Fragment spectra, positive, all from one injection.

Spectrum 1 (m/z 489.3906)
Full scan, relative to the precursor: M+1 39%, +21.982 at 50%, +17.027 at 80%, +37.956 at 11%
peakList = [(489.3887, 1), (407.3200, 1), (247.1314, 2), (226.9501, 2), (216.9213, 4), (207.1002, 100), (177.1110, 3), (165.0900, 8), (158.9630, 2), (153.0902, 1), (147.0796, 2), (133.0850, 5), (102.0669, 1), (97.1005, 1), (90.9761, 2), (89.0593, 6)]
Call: The ion is C31H53O4+. Likely class: Prenol lipids. tR 8.4 min. Collision energy 27.
Peak formulas, by exact mass: 489.3887 C31H53O4+ (precursor); 207.1002 C12H15O3+; 165.0900 C10H13O2+

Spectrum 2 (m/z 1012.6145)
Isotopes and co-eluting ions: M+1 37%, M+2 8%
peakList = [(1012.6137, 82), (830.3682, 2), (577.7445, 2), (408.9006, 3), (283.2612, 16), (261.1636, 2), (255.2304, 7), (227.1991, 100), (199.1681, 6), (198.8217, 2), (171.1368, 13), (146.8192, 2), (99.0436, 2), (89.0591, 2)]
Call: No confident match or formula. tR 8.3 min. Collision energy 27.

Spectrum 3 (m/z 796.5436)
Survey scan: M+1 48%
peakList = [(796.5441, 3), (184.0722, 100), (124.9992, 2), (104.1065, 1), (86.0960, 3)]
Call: Likely formula C44H78NO9P ([M+H]+, ion C44H79NO9P+). Likely class: Glycerophospholipids. tR 8.0 min. Collision energy 27.
Peak formulas, by exact mass: 796.5441 C44H79NO9P+ (precursor); 184.0722 C5H15NO4P+

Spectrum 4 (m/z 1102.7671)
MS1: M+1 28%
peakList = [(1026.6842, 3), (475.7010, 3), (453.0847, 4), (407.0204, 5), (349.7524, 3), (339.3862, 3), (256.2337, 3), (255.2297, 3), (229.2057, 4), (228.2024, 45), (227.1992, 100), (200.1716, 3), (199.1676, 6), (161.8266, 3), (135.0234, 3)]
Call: Not annotated. tR 7.8 min. Collision energy 27.

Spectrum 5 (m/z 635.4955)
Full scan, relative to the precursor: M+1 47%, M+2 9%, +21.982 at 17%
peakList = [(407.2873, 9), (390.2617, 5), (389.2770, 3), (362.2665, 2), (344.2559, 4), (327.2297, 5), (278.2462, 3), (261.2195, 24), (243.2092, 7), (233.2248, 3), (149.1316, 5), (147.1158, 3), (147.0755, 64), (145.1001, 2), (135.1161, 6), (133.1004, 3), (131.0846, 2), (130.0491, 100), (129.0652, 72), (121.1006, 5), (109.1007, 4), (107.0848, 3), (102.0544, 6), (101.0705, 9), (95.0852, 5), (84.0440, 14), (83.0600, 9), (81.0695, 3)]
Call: Likely formula C37H66N2O6 ([M+H]+, ion C37H67N2O6+). Likely class: Carboxylic acids and derivatives. tR 8.7 min. Collision energy 27.
Chance of each structure for C37H66N2O6 [M+H]+: CCCCCC=CCC=CC(CCCCCCC(=O)NC(CCC(N)=O)C(=O)O)OC(=O)CCCCCCCCCCCCC (in silico) (0.17); CCC=CCC=CC(CCCCCCCCCC(=O)NC(CCC(N)=O)C(=O)O)OC(=O)CCCCCCCCCCCCC (in silico) (0.05); other (0.78)
Peak formulas, by exact mass: 407.2873 C23H39N2O4+; 390.2617 C23H36NO4+; 344.2559 C22H34NO2+; 327.2297 C22H31O2+; 261.2195 C18H29O+; 243.2092 C18H27+; 149.1316 C11H17+; 147.0755 C5H11N2O3+; 135.1161 C10H15+; 130.0491 C5H8NO3+; 129.0652 C5H9N2O2+; 121.1006 C9H13+; 102.0544 C4H8NO2+; 101.0705 C4H9N2O+; 95.0852 C7H11+; 84.0440 C4H6NO+; 83.0600 C4H7N2+

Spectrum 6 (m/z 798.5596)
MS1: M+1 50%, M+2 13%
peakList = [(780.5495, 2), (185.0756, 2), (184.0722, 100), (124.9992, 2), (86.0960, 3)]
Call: [M+H]+ of PC 36:4;O, C44H80NO9P. tR 8.0 min. Collision energy 27.
Peak formulas, by exact mass: 184.0722 C5H15NO4P+

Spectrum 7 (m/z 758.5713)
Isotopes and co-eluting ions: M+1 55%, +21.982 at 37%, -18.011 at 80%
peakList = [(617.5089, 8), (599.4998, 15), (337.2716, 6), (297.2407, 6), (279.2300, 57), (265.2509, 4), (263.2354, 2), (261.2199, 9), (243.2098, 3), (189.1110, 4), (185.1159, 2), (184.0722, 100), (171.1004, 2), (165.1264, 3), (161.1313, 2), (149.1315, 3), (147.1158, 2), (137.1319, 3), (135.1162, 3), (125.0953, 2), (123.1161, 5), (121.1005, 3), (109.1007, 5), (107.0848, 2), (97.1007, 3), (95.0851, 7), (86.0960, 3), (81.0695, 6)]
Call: phosphatidylcholine; PC 34:2; C42H80NO8P; [M+H]+. Sum composition; the individual chains are not resolved. tR 8.5 min. Collision energy 27.
Peak formulas, by exact mass: 617.5089 C39H69O5+; 599.4998 C39H67O4+; 337.2716 C21H37O3+; 297.2407 C18H33O3+; 279.2300 C18H31O2+; 265.2509 C18H33O+; 261.2199 C18H29O+; 184.0722 C5H15NO4P+; 123.1161 C9H15+; 109.1007 C8H13+; 95.0851 C7H11+; 81.0695 C6H9+

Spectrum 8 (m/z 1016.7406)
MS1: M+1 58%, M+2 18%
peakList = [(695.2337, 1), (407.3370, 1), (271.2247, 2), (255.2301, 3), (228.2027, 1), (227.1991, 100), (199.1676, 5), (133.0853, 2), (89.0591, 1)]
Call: Unknown. tR 8.0 min. Collision energy 27.

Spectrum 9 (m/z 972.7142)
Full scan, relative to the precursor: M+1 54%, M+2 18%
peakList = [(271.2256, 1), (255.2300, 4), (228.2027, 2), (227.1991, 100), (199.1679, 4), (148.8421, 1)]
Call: Likely formula C50H98O16 ([M+NH4]+, ion C50H102NO16+). Likely class: Glycerolipids. tR 8.1 min. Collision energy 27.
Chance of each structure for C50H98O16 [M+NH4]+: CCCCCCCCCCCC(=O)OCCOCCOCCOCCOCCOCCOCCOCCOCCOCCOCCOCCOCCOC(=O)CCCCCCCCCCC (0.30); CCCCCCCCCCCCCC(=O)OCCOCCOCCOCCOCCOCCOCCOCCOCCOCCOCCOCCOCCOC(=O)CCCCCCCCC (in silico) (0.08); other (0.62)
Peak formulas, by exact mass: 255.2300 C16H31O2+; 227.1991 C14H27O2+; 199.1679 C12H23O2+

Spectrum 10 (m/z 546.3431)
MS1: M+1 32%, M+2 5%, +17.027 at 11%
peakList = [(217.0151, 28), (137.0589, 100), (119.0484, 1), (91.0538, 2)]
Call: Likely formula C28H48O7S ([M+NH4]+, ion C28H52NO7S+). tR 7.7 min. Collision energy 27.
Peak formulas, by exact mass: 217.0151 C8H9O5S+; 137.0589 C8H9O2+

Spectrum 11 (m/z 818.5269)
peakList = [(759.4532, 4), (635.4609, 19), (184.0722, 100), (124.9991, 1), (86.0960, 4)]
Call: [M+H]+ of PC 38:8;O, C46H76NO9P. tR 7.9 min. Collision energy 27.
Peak formulas, by exact mass: 184.0722 C5H15NO4P+; 86.0960 C5H12N+

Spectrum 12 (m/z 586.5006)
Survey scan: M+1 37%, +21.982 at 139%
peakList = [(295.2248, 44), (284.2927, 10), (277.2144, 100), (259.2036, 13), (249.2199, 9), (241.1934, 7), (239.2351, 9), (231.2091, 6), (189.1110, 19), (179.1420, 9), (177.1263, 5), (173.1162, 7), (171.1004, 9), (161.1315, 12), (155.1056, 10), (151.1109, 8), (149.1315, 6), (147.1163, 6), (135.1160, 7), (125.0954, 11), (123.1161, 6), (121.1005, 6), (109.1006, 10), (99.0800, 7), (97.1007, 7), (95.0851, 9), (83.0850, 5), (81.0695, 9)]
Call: Likely formula C34H64O6 ([M+NH4]+, ion C34H68NO6+). Likely class: Fatty Acyls. tR 8.5 min. Collision energy 27.
Peak formulas, by exact mass: 295.2248 C18H31O3+; 284.2927 C18H38NO+; 277.2144 C18H29O2+; 259.2036 C18H27O+; 249.2199 C17H29O+; 241.1934 C18H25+; 239.2351 C16H31O+; 231.2091 C17H27+; 189.1110 C9H17O4+; 179.1420 C12H19O+; 177.1263 C12H17O+; 173.1162 C9H17O3+; 171.1004 C9H15O3+; 161.1315 C12H17+; 155.1056 C9H15O2+; 151.1109 C10H15O+; 149.1315 C11H17+; 147.1163 C11H15+; 135.1160 C10H15+; 125.0954 C8H13O+; 123.1161 C9H15+; 121.1005 C9H13+; 109.1006 C8H13+; 99.0800 C6H11O+; 97.1007 C7H13+; 95.0851 C7H11+; 83.0850 C6H11+; 81.0695 C6H9+

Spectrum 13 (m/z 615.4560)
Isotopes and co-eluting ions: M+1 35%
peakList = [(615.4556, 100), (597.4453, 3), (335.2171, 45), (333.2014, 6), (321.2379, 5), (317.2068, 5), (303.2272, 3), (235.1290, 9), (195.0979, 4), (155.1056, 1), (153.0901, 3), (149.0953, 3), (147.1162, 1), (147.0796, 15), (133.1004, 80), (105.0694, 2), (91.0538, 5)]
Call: Likely formula C36H64O6 ([M+Na]+, ion C36H64NaO6+). Likely class: Fatty Acyls. tR 8.6 min. Collision energy 27.
Chance of each structure for C36H64O6 [M+Na]+: CCCCCCCCC=CCCCCCCC(OC(=O)CCCCCCCC=CCCCCCCCC(=O)O)C(=O)O (0.07); 12-(12-hydroxy-2-oxooctadec-9-enoyl)oxyoctadec-9-enoic acid, CCCCCCC(O)CC=CCCCCCCC(=O)C(=O)OC(CC=CCCCCCCCC(=O)O)CCCCCC (0.04); other (0.89)
Peak formulas, by exact mass: 615.4556 C36H64NaO6+ (precursor); 235.1290 C12H20NaO3+; 195.0979 C9H16NaO3+; 147.0796 C10H11O+; 133.1004 C10H13+; 91.0538 C7H7+

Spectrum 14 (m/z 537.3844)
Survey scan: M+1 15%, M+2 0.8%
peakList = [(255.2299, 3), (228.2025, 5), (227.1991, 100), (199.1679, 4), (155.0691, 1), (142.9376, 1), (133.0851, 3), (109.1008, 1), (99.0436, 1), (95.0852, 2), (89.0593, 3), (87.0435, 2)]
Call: Unassigned. tR 7.9 min. Collision energy 27.

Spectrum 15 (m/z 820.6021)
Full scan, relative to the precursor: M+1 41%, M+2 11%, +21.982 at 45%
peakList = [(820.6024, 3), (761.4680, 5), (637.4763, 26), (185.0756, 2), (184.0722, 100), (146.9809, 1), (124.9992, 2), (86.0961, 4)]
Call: Not annotated. tR 8.5 min. Collision energy 27.

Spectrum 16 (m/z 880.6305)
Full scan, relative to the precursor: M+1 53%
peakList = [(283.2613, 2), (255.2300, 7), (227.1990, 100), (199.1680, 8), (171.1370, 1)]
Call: Unassigned. tR 8.4 min. Collision energy 27.

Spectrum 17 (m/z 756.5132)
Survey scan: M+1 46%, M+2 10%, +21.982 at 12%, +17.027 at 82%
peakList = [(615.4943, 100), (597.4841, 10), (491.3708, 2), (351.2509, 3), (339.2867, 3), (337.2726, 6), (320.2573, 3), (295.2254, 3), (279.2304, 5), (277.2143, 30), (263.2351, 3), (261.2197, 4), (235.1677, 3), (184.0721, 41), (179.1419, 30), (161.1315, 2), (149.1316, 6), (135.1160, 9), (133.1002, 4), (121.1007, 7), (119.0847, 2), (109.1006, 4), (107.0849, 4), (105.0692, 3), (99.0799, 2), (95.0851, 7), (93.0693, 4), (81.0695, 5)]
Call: The ion is C41H75NO9P+. Likely class: Glycerophospholipids. tR 8.7 min. Collision energy 27.
Peak formulas, by exact mass: 615.4943 C39H67O5+; 337.2726 C21H37O3+; 279.2304 C18H31O2+; 277.2143 C18H29O2+; 184.0721 C5H15NO4P+; 179.1419 C12H19O+; 149.1316 C11H17+; 135.1160 C10H15+; 133.1002 C10H13+; 121.1007 C9H13+; 95.0851 C7H11+; 93.0693 C7H9+; 81.0695 C6H9+

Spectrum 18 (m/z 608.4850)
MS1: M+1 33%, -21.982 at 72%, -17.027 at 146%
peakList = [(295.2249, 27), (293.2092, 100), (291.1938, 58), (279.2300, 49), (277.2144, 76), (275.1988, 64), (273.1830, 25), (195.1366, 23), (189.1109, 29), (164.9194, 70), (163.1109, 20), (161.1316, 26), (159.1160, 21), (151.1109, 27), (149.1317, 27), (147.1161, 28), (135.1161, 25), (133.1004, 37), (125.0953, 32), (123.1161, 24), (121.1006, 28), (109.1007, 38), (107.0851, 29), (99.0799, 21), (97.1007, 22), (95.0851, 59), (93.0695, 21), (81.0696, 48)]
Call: The ion is C34H67NNaO6+. Another ion of the same compound would help confirm this. tR 8.5 min. Collision energy 27.
Peak formulas, by exact mass: 195.1366 C12H19O2+; 189.1109 C9H17O4+; 163.1109 C11H15O+; 161.1316 C12H17+; 159.1160 C12H15+; 151.1109 C10H15O+; 149.1317 C11H17+; 147.1161 C11H15+; 135.1161 C10H15+; 133.1004 C10H13+; 125.0953 C8H13O+; 123.1161 C9H15+; 121.1006 C9H13+; 109.1007 C8H13+; 107.0851 C8H11+; 99.0799 C6H11O+; 97.1007 C7H13+; 95.0851 C7H11+; 93.0695 C7H9+; 81.0696 C6H9+

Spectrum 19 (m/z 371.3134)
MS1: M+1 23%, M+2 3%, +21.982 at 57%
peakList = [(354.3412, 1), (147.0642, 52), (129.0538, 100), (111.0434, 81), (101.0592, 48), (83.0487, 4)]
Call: Level 2: Di(2-ethylhexyl) adipate | C22H42O4 | [M+H]+ | CCCCC(CC)COC(=O)CCCCC(=O)OCC(CC)CCCC. Compound class: Lipids and lipid-like molecules / Fatty Acyls. tR 7.9 min. Collision energy 27.
Peak formulas, by exact mass: 147.0642 C6H11O4+; 129.0538 C6H9O3+; 111.0434 C6H7O2+; 101.0592 C5H9O2+; 83.0487 C5H7O+

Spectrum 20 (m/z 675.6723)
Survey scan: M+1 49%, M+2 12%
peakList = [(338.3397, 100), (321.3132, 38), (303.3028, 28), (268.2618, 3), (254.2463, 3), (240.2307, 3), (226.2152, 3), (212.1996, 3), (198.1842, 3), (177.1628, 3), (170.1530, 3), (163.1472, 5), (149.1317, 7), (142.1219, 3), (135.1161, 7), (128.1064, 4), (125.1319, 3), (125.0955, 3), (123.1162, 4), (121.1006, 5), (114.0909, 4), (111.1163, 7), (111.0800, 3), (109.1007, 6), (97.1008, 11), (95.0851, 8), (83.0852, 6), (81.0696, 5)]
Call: The ion is C44H87N2O2+. tR 8.6 min. Collision energy 27.
Peak formulas, by exact mass: 338.3397 C22H44NO+; 321.3132 C22H41O+; 303.3028 C22H39+; 163.1472 C12H19+; 149.1317 C11H17+; 135.1161 C10H15+; 128.1064 C7H14NO+; 123.1162 C9H15+; 121.1006 C9H13+; 114.0909 C6H12NO+; 111.1163 C8H15+; 109.1007 C8H13+; 97.1008 C7H13+; 95.0851 C7H11+; 83.0852 C6H11+; 81.0696 C6H9+

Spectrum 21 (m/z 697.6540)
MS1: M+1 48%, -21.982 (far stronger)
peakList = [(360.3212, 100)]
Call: The ion is C44H86N2NaO2+. Another ion of the same compound would help confirm this. tR 8.6 min. Collision energy 27.

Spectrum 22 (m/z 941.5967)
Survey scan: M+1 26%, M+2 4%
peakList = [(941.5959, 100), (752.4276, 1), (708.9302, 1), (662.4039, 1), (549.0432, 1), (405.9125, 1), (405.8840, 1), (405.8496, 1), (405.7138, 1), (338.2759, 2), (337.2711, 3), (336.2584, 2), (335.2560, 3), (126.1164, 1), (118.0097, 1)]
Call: Unassigned. tR 8.8 min. Collision energy 27.

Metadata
Species: Helicoverpa armigera
Mass spectrometer: Thermo Fusion Tribrid Orbitrap
Method: positive mode
Medium: artificial diet
Material: whole larvae
Treatment: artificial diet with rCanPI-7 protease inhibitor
Time: mid response (12-24 h)
This injection: sample source: Mid
Data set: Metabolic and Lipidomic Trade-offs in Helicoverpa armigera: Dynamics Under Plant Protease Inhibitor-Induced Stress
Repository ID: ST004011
